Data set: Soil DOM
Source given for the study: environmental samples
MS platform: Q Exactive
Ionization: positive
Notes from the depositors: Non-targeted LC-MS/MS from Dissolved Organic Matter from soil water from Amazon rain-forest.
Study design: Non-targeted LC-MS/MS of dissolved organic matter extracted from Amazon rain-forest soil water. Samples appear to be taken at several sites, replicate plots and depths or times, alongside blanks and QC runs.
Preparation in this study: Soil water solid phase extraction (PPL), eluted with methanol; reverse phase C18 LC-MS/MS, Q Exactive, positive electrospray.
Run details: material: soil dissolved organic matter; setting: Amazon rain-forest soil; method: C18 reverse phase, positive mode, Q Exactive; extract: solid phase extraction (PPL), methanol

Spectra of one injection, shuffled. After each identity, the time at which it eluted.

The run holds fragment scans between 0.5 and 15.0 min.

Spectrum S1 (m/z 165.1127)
m_z = 83.0601; intensity = 61; ann = C4H7N2+ (C4H6N2 lost)
m_z = 107.0599; intensity = 26; ann = C6H7N2+ (C2H6N2 lost)
m_z = 123.0912; intensity = 3; ann = C7H11N2+ (CH2N2 lost)
m_z = 124.0863; intensity = 22; ann = C6H10N3+ (C2H3N lost)
m_z = 147.0914; intensity = 1
m_z = 148.0862; intensity = 70; ann = C8H10N3+ (NH3 lost)
m_z = 165.1129; intensity = 100; ann = C8H13N4+ precursor
Spectrum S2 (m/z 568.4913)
m_z = 81.0695; intensity = 6; ann = C6H9+
m_z = 83.0853; intensity = 3
m_z = 85.1010; intensity = 7; ann = C6H13+
m_z = 95.0851; intensity = 11; ann = C7H11+
m_z = 97.1007; intensity = 4; ann = C7H13+
m_z = 109.1007; intensity = 6; ann = C8H13+
m_z = 175.1474; intensity = 2
m_z = 193.1573; intensity = 2
m_z = 210.1842; intensity = 11; ann = C13H24NO+
m_z = 228.1943; intensity = 5; ann = C13H26NO2+
m_z = 281.2953; intensity = 1
m_z = 282.2768; intensity = 3
m_z = 285.2759; intensity = 1
m_z = 313.2730; intensity = 2
m_z = 341.3036; intensity = 100; ann = C21H41O3+
Spectrum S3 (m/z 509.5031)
m_z = 121.1002; intensity = 1
m_z = 167.9930; intensity = 5
m_z = 225.2326; intensity = 4
m_z = 226.2156; intensity = 6; ann = C14H28NO+
m_z = 253.2628; intensity = 31; ann = C16H33N2+
m_z = 254.2468; intensity = 97; ann = C16H32NO+
m_z = 271.2730; intensity = 20; ann = C16H35N2O+
m_z = 281.2938; intensity = 27; ann = C18H37N2+
m_z = 282.2778; intensity = 100; ann = C18H36NO+
m_z = 299.3041; intensity = 18; ann = C18H39N2O+
m_z = 309.3231; intensity = 2
m_z = 310.3095; intensity = 9; ann = C20H40NO+
m_z = 461.3301; intensity = 1
m_z = 473.2605; intensity = 1
m_z = 509.5024; intensity = 12; ann = C32H65N2O2+ precursor
Spectrum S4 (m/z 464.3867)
m_z = 81.0696; intensity = 1
m_z = 91.0539; intensity = 100; ann = C7H7+
m_z = 95.0851; intensity = 1
m_z = 106.0648; intensity = 10; ann = C7H8N+
m_z = 120.0803; intensity = 12; ann = C8H10N+
m_z = 166.0771; intensity = 5
m_z = 181.1003; intensity = 28; ann = C14H13+
m_z = 278.2835; intensity = 1
m_z = 284.2948; intensity = 1
m_z = 464.3867; intensity = 92; ann = C32H50NO+ precursor
Spectrum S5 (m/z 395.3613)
m_z = 79.0539; intensity = 3; ann = C6H7+
m_z = 81.0697; intensity = 10; ann = C6H9+
m_z = 83.0853; intensity = 5; ann = C6H11+
m_z = 93.0696; intensity = 8; ann = C7H9+
m_z = 95.0488; intensity = 3; ann = C6H7O+
m_z = 95.0851; intensity = 14; ann = C7H11+
m_z = 97.1008; intensity = 3; ann = C7H13+
m_z = 105.0696; intensity = 5; ann = C8H9+
m_z = 107.0851; intensity = 7; ann = C8H11+
m_z = 109.1006; intensity = 8; ann = C8H13+
m_z = 121.1006; intensity = 6; ann = C9H13+
m_z = 135.1164; intensity = 5; ann = C10H15+
m_z = 168.1742; intensity = 8; ann = C11H22N+
m_z = 236.1998; intensity = 17; ann = C15H26NO+
m_z = 253.2266; intensity = 11; ann = C15H29N2O+
m_z = 333.3136; intensity = 5; ann = C23H41O+ (CH6N2O lost)
m_z = 343.2984; intensity = 3
m_z = 360.3246; intensity = 27; ann = C24H42NO+ (H2O + NH3 lost)
m_z = 361.3085; intensity = 23
m_z = 377.3510; intensity = 63; ann = C24H45N2O+ (H2O lost)
m_z = 378.3368; intensity = 12
m_z = 395.3619; intensity = 100; ann = C24H47N2O2+ precursor
Spectrum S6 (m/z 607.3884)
m_z = 94.0593; intensity = 1
m_z = 107.0767; intensity = 1
m_z = 208.8046; intensity = 1
m_z = 251.0466; intensity = 2
m_z = 301.9846; intensity = 1
m_z = 310.3073; intensity = 2
m_z = 324.2863; intensity = 2
m_z = 327.0769; intensity = 34; ann = C18H16O4P+
m_z = 383.1391; intensity = 43; ann = C22H24O4P+
m_z = 439.2012; intensity = 57; ann = C26H32O4P+
m_z = 495.2639; intensity = 100; ann = C30H40O4P+
m_z = 551.3256; intensity = 33; ann = C34H48O4P+ (C4H8 lost)
m_z = 602.3884; intensity = 2
m_z = 607.3898; intensity = 10; ann = C38H56O4P+ precursor
Spectrum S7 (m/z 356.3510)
m_z = 88.9651; intensity = 2
m_z = 89.0592; intensity = 3
m_z = 90.0910; intensity = 100; ann = C4H12NO+
m_z = 91.9142; intensity = 3
m_z = 194.1167; intensity = 3
m_z = 203.9509; intensity = 3
m_z = 226.1165; intensity = 3
m_z = 272.0688; intensity = 2
m_z = 338.3386; intensity = 15
m_z = 356.3508; intensity = 29; ann = C22H46NO2+ precursor
Spectrum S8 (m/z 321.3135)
m_z = 79.0538; intensity = 3; ann = C6H7+
m_z = 81.0697; intensity = 35; ann = C6H9+
m_z = 83.0854; intensity = 33; ann = C6H11+
m_z = 85.1014; intensity = 3; ann = C6H13+
m_z = 93.0694; intensity = 5; ann = C7H9+
m_z = 95.0852; intensity = 34; ann = C7H11+
m_z = 97.1007; intensity = 33; ann = C7H13+
m_z = 107.0844; intensity = 3; ann = C8H11+
m_z = 109.1009; intensity = 24; ann = C8H13+
m_z = 111.1164; intensity = 23; ann = C8H15+
m_z = 121.1006; intensity = 12; ann = C9H13+
m_z = 123.1162; intensity = 12; ann = C9H15+
m_z = 135.1163; intensity = 16; ann = C10H15+
m_z = 137.1306; intensity = 3
m_z = 149.1321; intensity = 4; ann = C11H17+
m_z = 205.1944; intensity = 3; ann = C15H25+
m_z = 237.2202; intensity = 3; ann = C16H29O+ (C6H12 lost)
m_z = 239.1787; intensity = 3
m_z = 257.9968; intensity = 3
m_z = 303.3022; intensity = 29
m_z = 313.9557; intensity = 3
m_z = 321.3136; intensity = 100; ann = C22H41O+ precursor
Spectrum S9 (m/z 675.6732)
m_z = 81.0697; intensity = 17; ann = C6H9+
m_z = 83.0853; intensity = 24; ann = C6H11+
m_z = 85.1009; intensity = 7; ann = C6H13+
m_z = 93.0695; intensity = 6; ann = C7H9+
m_z = 95.0851; intensity = 19; ann = C7H11+
m_z = 97.0643; intensity = 6; ann = C6H9O+
m_z = 97.1008; intensity = 26; ann = C7H13+
m_z = 100.0752; intensity = 7; ann = C5H10NO+
m_z = 107.0850; intensity = 7; ann = C8H11+
m_z = 109.1007; intensity = 13; ann = C8H13+
m_z = 111.0799; intensity = 7; ann = C7H11O+
m_z = 111.1163; intensity = 13; ann = C8H15+
m_z = 114.0908; intensity = 9; ann = C6H12NO+
m_z = 121.1006; intensity = 13; ann = C9H13+
m_z = 123.1163; intensity = 7; ann = C9H15+
m_z = 125.0955; intensity = 6; ann = C8H13O+
m_z = 135.1161; intensity = 15; ann = C10H15+
m_z = 149.1318; intensity = 11; ann = C11H17+
m_z = 163.1474; intensity = 6; ann = C12H19+
m_z = 303.3029; intensity = 19; ann = C22H39+
m_z = 321.3136; intensity = 31; ann = C22H41O+
m_z = 338.3401; intensity = 100; ann = C22H44NO+
Spectrum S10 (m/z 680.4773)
m_z = 327.0769; intensity = 13; ann = C18H16O4P+
m_z = 383.1390; intensity = 37; ann = C22H24O4P+
m_z = 439.2012; intensity = 61; ann = C26H32O4P+
m_z = 495.2635; intensity = 100; ann = C30H40O4P+
m_z = 551.3258; intensity = 51; ann = C34H48O4P+
m_z = 607.3891; intensity = 47; ann = C38H56O4P+ (C4H11N lost)
m_z = 663.4511; intensity = 29; ann = C42H64O4P+ (NH3 lost)
Spectrum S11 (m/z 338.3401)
m_z = 81.0697; intensity = 33; ann = C6H9+
m_z = 83.0853; intensity = 48; ann = C6H11+
m_z = 85.1008; intensity = 12; ann = C6H13+
m_z = 86.0596; intensity = 10; ann = C4H8NO+
m_z = 93.0695; intensity = 13; ann = C7H9+
m_z = 95.0851; intensity = 35; ann = C7H11+
m_z = 97.0645; intensity = 14; ann = C6H9O+
m_z = 97.1008; intensity = 54; ann = C7H13+
m_z = 100.0753; intensity = 14; ann = C5H10NO+
m_z = 107.0849; intensity = 11; ann = C8H11+
m_z = 109.1007; intensity = 20; ann = C8H13+
m_z = 111.0801; intensity = 14; ann = C7H11O+
m_z = 111.1163; intensity = 26; ann = C8H15+
m_z = 114.0909; intensity = 20; ann = C6H12NO+
m_z = 121.1006; intensity = 26; ann = C9H13+
m_z = 123.1161; intensity = 13; ann = C9H15+
m_z = 135.1162; intensity = 30; ann = C10H15+
m_z = 149.1317; intensity = 19; ann = C11H17+
m_z = 163.1474; intensity = 14; ann = C12H19+
m_z = 303.3028; intensity = 35; ann = C22H39+ (H2O + NH3 lost)
m_z = 321.3133; intensity = 44; ann = C22H41O+ (NH3 lost)
m_z = 338.3400; intensity = 100; ann = C22H44NO+ precursor

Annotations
S1 (165.1127): The ion is C8H13N4+. It comes off at 785 s.
S2 (568.4913): The ion is C34H66NO5+. Likely class: Glycerolipids. Estimated probability 0.96. It comes off at 730 s.
S3 (509.5031): Likely formula C32H64N2O2 ([M+H]+, ion C32H65N2O2+). Likely class: Fatty Acyls. It comes off at 728 s.
Candidates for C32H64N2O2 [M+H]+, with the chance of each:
  N-[2-(tetradecanoylamino)ethyl]hexadecanamide, CCCCCCCCCCCCCCCC(=O)NCCNC(=O)CCCCCCCCCCCCC, p=0.50
  other, p=0.50
S4 (464.3867): The ion is C32H50NO+. Estimated probability 1.00. It comes off at 715 s.
S5 (395.3613): The ion is C24H47N2O2+. Estimated probability 0.99. It comes off at 748 s.
S6 (607.3884): Likely formula C38H55O4P ([M+H]+, ion C38H56O4P+). Likely class: Organic phosphoric acids and derivatives. Estimated probability 0.97. It comes off at 727 s.
Candidates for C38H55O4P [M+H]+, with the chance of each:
  CC(C)(C)c1ccc(OP(=O)(Oc2ccc(C(C)(C)C)cc2C(C)(C)C)Oc2ccc(C(C)(C)C)cc2C(C)(C)C)cc1 (in silico), p=0.15
  (2-tert-butylphenyl) bis(2,4-ditert-butylphenyl) phosphate, CC(C)(C)c1ccc(OP(=O)(Oc2ccccc2C(C)(C)C)Oc2ccc(C(C)(C)C)cc2C(C)(C)C)c(C(C)(C)C)c1, p=0.14
  other, p=0.71
S7 (356.3510): The ion is C22H46NO2+. Estimated probability 0.99. It comes off at 720 s.
Candidates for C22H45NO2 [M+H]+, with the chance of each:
  N-ethyl-N-(2-hydroxyethyl)octadecanamide, CCCCCCCCCCCCCCCCCC(=O)N(CC)CCO, p=0.20
  N-(4-hydroxybutyl)octadecanamide, CCCCCCCCCCCCCCCCCC(=O)NCCCCO, p=0.13
  N-(1-hydroxybutan-2-yl)-16-methylheptadecanamide, CCC(CO)NC(=O)CCCCCCCCCCCCCCC(C)C, p=0.04
  N-(3-hydroxybutyl)octadecanamide, CCCCCCCCCCCCCCCCCC(=O)NCCC(C)O, p=0.03
  N-(3-hydroxybutyl)-16-methylheptadecanamide, CC(C)CCCCCCCCCCCCCCC(=O)NCCC(C)O, p=0.03
  other, p=0.57
S8 (321.3135): The ion is C22H41O+. Likely class: Fatty Acyls. May be an in-source fragment. It comes off at 748 s.
S9 (675.6732): The ion is C44H87N2O2+. Estimated probability 0.99. It comes off at 748 s.
S10 (680.4773): [M+NH4]+ of C42H63O4P: Tris(2,4-di-tert-butylphenyl)phosphate, CC(C)(C)c1ccc(OP(=O)(Oc2ccc(C(C)(C)C)cc2C(C)(C)C)Oc2ccc(C(C)(C)C)cc2C(C)(C)C)c(C(C)(C)C)c1, or an isomer much like it. Estimated probability 0.92. It comes off at 781 s.
Candidates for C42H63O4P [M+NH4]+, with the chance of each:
  Tris(2,4-di-tert-butylphenyl)phosphate, CC(C)(C)c1ccc(OP(=O)(Oc2ccc(C(C)(C)C)cc2C(C)(C)C)Oc2ccc(C(C)(C)C)cc2C(C)(C)C)c(C(C)(C)C)c1, p=0.42
  other, p=0.58
S11 (338.3401): The ion is C22H44NO+. May be an in-source fragment. Estimated probability 1.00. It comes off at 751 s.
